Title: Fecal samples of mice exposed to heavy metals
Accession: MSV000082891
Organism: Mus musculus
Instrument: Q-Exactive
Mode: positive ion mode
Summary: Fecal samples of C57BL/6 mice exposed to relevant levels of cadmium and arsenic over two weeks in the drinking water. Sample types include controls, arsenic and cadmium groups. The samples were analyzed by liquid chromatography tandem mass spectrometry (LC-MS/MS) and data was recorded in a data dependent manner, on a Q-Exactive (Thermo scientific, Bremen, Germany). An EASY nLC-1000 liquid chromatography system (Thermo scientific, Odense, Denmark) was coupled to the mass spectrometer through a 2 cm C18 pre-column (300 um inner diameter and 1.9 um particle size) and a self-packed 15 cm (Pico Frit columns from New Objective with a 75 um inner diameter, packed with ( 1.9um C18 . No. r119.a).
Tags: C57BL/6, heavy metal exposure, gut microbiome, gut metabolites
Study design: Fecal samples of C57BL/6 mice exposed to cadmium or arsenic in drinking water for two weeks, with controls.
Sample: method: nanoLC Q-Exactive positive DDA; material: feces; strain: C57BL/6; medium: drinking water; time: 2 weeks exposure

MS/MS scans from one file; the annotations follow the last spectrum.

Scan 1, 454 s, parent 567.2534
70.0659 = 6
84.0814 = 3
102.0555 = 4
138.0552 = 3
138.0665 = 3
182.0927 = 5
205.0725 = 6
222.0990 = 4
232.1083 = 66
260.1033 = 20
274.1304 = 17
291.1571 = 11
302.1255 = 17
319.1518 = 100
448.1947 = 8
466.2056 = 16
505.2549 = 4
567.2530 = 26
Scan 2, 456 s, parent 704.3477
70.0659 = 19 [C4H8N+]
74.0608 = 31 [C3H8NO+]
84.0450 = 20 [C4H6NO+]
86.0971 = 9 [C5H12N+]
126.0553 = 79 [C6H8NO2+]
138.0553 = 8 [C7H8NO2+]
173.0924 = 100 [C7H13N2O3+]
186.0764 = 9 [C8H12NO4+]
199.1082 = 13 [C9H15N2O3+]
200.1398 = 37 [C9H18N3O2+]
204.0871 = 46 [C8H14NO5+]
211.1081 = 15 [C10H15N2O3+]
228.1346 = 73 [C10H18N3O3+]
270.1453 = 11 [C12H20N3O4+]
274.1403 = 43 [C11H20N3O5+]
295.1293 = 8 [C14H19N2O5+]
312.1558 = 19 [C14H22N3O5+]
329.1824 = 44
Scan 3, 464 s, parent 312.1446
100.0762 = 6 [C5H10NO+]
101.0601 = 19 [C5H9O2+]
118.0865 = 100 [C5H12NO2+]
165.0548 = 19 [C9H9O3+]
195.0654 = 41 [C10H11O4+]
Scan 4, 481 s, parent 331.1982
70.0660 = 25 [C4H8N+]
72.0816 = 8 [C4H10N+]
84.0451 = 5 [C4H6NO+]
84.0815 = 20 [C5H10N+]
86.0971 = 12 [C5H12N+]
98.9847 = 5
110.0719 = 7 [C5H8N3+]
112.0874 = 4 [C5H10N3+]
116.0710 = 19 [C5H10NO2+]
129.1026 = 5 [C6H13N2O+]
130.0867 = 6 [C6H12NO2+]
158.0928 = 6 [C6H12N3O2+]
175.1194 = 11 [C6H15N4O2+]
187.1446 = 5 [C9H19N2O2+]
250.1557 = 8 [C13H20N3O2+ (CH7NO3 lost)]
278.1503 = 16 [C14H20N3O3+ (2 H2O + NH3 lost)]
314.1713 = 4 [C14H24N3O5+ (NH3 lost)]
331.1981 = 100 [precursor]
Scan 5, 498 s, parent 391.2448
70.0660 = 10 [C4H8N+]
71.0864 = 8 [C5H11+]
72.0816 = 6 [C4H10N+]
84.0814 = 44 [C5H10N+]
86.0971 = 17 [C5H12N+]
110.0718 = 8
116.0710 = 7 [C5H10NO2+]
130.0866 = 64 [C6H12NO2+]
147.1130 = 5 [C6H15N2O2+]
149.0236 = 51 [C8H5O3+]
167.0341 = 5 [C8H7O4+]
173.1292 = 5 [C8H17N2O2+]
184.1336 = 16 [C10H18NO2+]
262.1655 = 17 [C12H24NO5+]
329.2440 = 5 [C17H33N2O4+ (CH2O3 lost)]
331.2234 = 31 [C16H31N2O5+ (C2H4O2 lost)]
373.2337 = 10 [C18H33N2O6+ (H2O lost)]
391.2444 = 100 [precursor]

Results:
1 (567.2534): Unassigned.
2 (704.3477): C29H50N7O13+; most likely C29H49N7O13 as [M+H]+. No structure assigned. Likely class: Carboxylic acids and derivatives. Confidence 0.93.
3 (312.1446): Ion formula probably C15H22NO6+.
4 (331.1982): Ion formula probably C14H27N4O5+. Confidence 0.83.
5 (391.2448): C18H35N2O7+; most likely C18H34N2O7 as [M+H]+. No structure assigned. Likely class: Carboxylic acids and derivatives. Confidence 0.98.
